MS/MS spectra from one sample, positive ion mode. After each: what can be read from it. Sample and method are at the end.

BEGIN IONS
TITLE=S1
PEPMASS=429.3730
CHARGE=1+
57.0707 12 C4H9+
71.0862 11 C5H11+
85.1017 6 C6H13+
95.0860 8 C7H11+
149.0956 6 C10H13O+
163.1115 20 C11H15O+
165.0910 100 C10H13O2+
175.1120 7 C12H15O+
177.0906 10 C11H13O2+
191.1068 6 C12H15O2+
201.1279 5 C14H17O+
205.1225 14 C13H17O2+
219.1382 12 C14H19O2+
233.1539 6 C15H21O2+
359.0283 4
401.3414 5 C27H45O2+ loss of C2H4
411.3563 5
429.3728 61 C29H49O2+ precursor
END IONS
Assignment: Composition C29H49O2+; not identified further. Likely class: Prenol lipids. (p = 0.99). Eluted at 56 s.
Candidates, with the chance of each: Cc1c(C)c2c(c(C)c1O)C=CC(C)(CCCC(C)CCCC(C)CCCC(C)C)O2 as [M+H]+ (0.12) | Tocopherylquinone, CC1=C(C)C(=O)C(CCC(C)(O)CCCC(C)CCCC(C)CCCC(C)C)=C(C)C1=O as [M+H-H2O]+ (0.09) | Cc1c(C)c2c(c(C)c1O)CCC(C)(CCCC(C)CCCC(C)CCCC(C)(C)O)O2 as [M+H-H2O]+ (0.04) | 13-hydroxy-alpha-tocopherol, Cc1c(C)c2c(c(C)c1O)CCC(C)(CCCC(C)CCCC(C)CCCC(C)CO)O2 as [M+H-H2O]+ (0.03) | none of these (0.72)

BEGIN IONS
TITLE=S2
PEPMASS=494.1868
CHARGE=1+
85.0290 55 C4H5O2+
97.0290 15 C5H5O2+
103.0394 58 C4H7O3+
109.0284 11 C6H5O2+
127.0390 100
139.0393 19 C7H7O3+
145.0495 78 C6H9O4+
149.0604 5 C9H9O2+
163.0602 41 C6H11O5+
165.0917 6 C10H13O2+
171.0653 91 C8H11O4+
177.0550 8 C10H9O3+
187.0597 6 C8H11O5+
195.0642 8
205.0702 27 C8H13O6+
209.0811 23 C11H13O4+
223.0601 26 C11H11O5+
237.0754 14 C12H13O5+
247.0802 9 C10H15O7+
261.0759 13 C14H13O5+
271.0807 7 C12H15O7+
279.0871 17
289.0915 7 C12H17O8+
307.1026 19 C12H19O9+
349.9852 6
END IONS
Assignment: Likely formula C20H28O13 ([M+NH4]+, ion C20H32NO13+). Likely class: Saccharolipids. (p = 0.98). Eluted at 218 s.
Candidates for C20H28O13 [M+NH4]+, with the chance of each: COc1cc(O)cc(OC)c1OC1OC(COC(=O)CC(C)(O)CC(=O)O)C(O)C(O)C1O (0.18) | COc1cc(OC2OC(COC(=O)CC(C)(O)CC(=O)O)C(O)C(O)C2O)cc(OC)c1O (in silico) (0.04) | none of these (0.78)

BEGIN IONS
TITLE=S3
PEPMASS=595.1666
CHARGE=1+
283.0600 5
295.0599 19 C17H11O5+
307.0600 22 C18H11O5+
313.0703 12 C17H13O6+
325.0705 77 C18H13O6+
337.0703 49 C19H13O6+
349.0701 25
355.0811 38 C19H15O7+
361.0699 12
365.1019 6 C21H17O6+
367.0812 7 C20H15O7+
379.0810 85
391.0806 33
397.0915 7
403.0808 31
409.0916 65
415.1022 8
421.0916 43
427.1026 66 C22H19O9+
433.1106 10
439.1024 51
445.0932 11 C25H17O8+
457.1129 100 C23H21O10+
463.1015 14 C25H19O9+
475.1220 19
481.1130 39 C25H21O10+
487.1017 8
493.1117 5 C26H21O10+
499.1232 19 C25H23O11+ loss of C2H8O4
505.1126 12 C27H21O10+ loss of H10O5
511.1234 22 C26H23O11+ loss of CH8O4
523.1237 29 C27H23O11+ loss of H8O4
529.1328 8
541.1340 30 C27H25O12+ loss of 3 H2O
559.1444 23 C27H27O13+ loss of 2 H2O
577.1552 9
END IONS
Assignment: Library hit: Vicenin 2; C27H30O15; [M+H]+; O=c1cc(-c2ccc(O)cc2)oc2c(C3OC(CO)C(O)C(O)C3O)c(O)c(C3OC(CO)C(O)C(O)C3O)c(O)c12. Eluted at 229 s.

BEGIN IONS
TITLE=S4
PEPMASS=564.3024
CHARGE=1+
95.0862 4 C7H11+
113.0605 6 C6H9O2+
123.0810 5 C8H11O+
135.1174 6 C10H15+
149.0968 10 C10H13O+
161.1332 6 C12H17+
163.1120 7 C11H15O+
189.1272 10 C13H17O+
207.1380 100 C13H19O2+
225.1483 12 C13H21O3+
END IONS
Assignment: Likely formula C26H42O12 ([M+NH4]+, ion C26H46NO12+). (p = 0.98). Eluted at 232 s.

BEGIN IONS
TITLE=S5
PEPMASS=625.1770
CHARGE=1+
86.0969 6
92.0346 6
201.1318 8
202.1975 6
245.1866 9
277.0704 6 C14H13O6+
325.0710 26 C18H13O6+
337.0704 22 C19H13O6+
355.0810 82 C19H15O7+
367.0790 37
379.0810 22
385.0913 45 C20H17O8+
409.0919 89
419.3629 7
421.0909 31
427.1006 7 C22H19O9+
433.0922 22
439.1017 62
445.1108 9
451.1032 43
457.1134 64 C23H21O10+
463.1093 8 C18H23O14+
469.1135 70
475.1087 10 C19H23O14+
487.0596 11
487.1238 100 C24H23O11+
493.1140 17 C26H21O10+
505.1292 19
511.1232 32 C26H23O11+
529.1362 19 C26H25O12+ loss of C2H8O4
535.1180 8
541.1335 12 C27H25O12+ loss of CH8O4
553.1356 27 C28H25O12+ loss of H8O4
571.1442 22 C28H27O13+ loss of 3 H2O
589.1527 27 C28H29O14+ loss of 2 H2O
607.1682 12 C28H31O15+ loss of H2O
END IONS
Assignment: Composition C28H33O16+; not identified further. (p = 1.00). Eluted at 233 s.

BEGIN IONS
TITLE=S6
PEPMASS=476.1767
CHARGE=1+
85.0290 8 C4H5O2+
105.0185 4 C3H5O4+
109.0288 4 C6H5O2+
127.0392 11
133.0648 9 C9H9O+
145.0499 6 C6H9O4+
159.0289 5 C6H7O5+
161.0597 93 C10H9O2+
193.0860 100 C11H13O3+
END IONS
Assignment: Likely formula C20H26O12 ([M+NH4]+, ion C20H30NO12+). Likely class: Organooxygen compounds. (p = 0.99). Eluted at 235 s.
Candidates for C20H26O12 [M+NH4]+, with the chance of each: COc1cc(C=CCO)cc(OC)c1OC1OC(COC(=O)CC(=O)O)C(O)C(O)C1O (in silico) (0.20) | none of these (0.80)

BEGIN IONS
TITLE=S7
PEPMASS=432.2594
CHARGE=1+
95.0859 10 C7H11+
113.0599 8 C6H9O2+
123.0807 10 C8H11O+
135.1169 8 C10H15+
149.0961 14 C10H13O+
161.1324 9 C12H17+
163.1115 8 C11H15O+
165.1273 4 C11H17O+
179.1430 4 C12H19O+
189.1275 11 C13H17O+
207.1380 100 C13H19O2+
225.1481 7 C13H21O3+
END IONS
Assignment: Likely formula C21H34O8 ([M+NH4]+, ion C21H38NO8+). (p = 0.95). Eluted at 237 s.

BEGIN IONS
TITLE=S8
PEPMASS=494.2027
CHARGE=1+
149.0598 10 C9H9O2+
153.0910 5 C9H13O2+
163.0390 4 C9H7O3+
177.0546 20 C10H9O3+
179.0703 4 C10H11O3+
181.0859 16 C10H13O3+
191.0703 10 C11H11O3+
192.0781 11 C11H12O3+•
193.0859 5 C11H13O3+
209.0808 82 C11H13O4+
210.0887 16 C11H14O4+•
223.0600 100 C11H11O5+
END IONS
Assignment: Likely formula C24H28O10 ([M+NH4]+, ion C24H32NO10+). (p = 0.99). Eluted at 251 s.
Candidates for C24H28O10 [M+NH4]+, with the chance of each: COc1cc(C(=O)C(COC(C)=O)Oc2c(OC)cc(C)cc2OC)cc(OC)c1OC(C)=O (0.08) | COc1cc(C(OC(C)=O)C(C)Oc2c(OC)cc(C=CC(=O)O)cc2OC)cc(OC)c1O (in silico) (0.04) | none of these (0.88)

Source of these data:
Organism: Ananas comosus
Instrument: Orbitrap Fusion
Study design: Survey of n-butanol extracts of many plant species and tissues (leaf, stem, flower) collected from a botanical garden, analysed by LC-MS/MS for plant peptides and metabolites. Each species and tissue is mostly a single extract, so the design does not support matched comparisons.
Material: leaf
Setting: botanical garden, adult live plants
Study: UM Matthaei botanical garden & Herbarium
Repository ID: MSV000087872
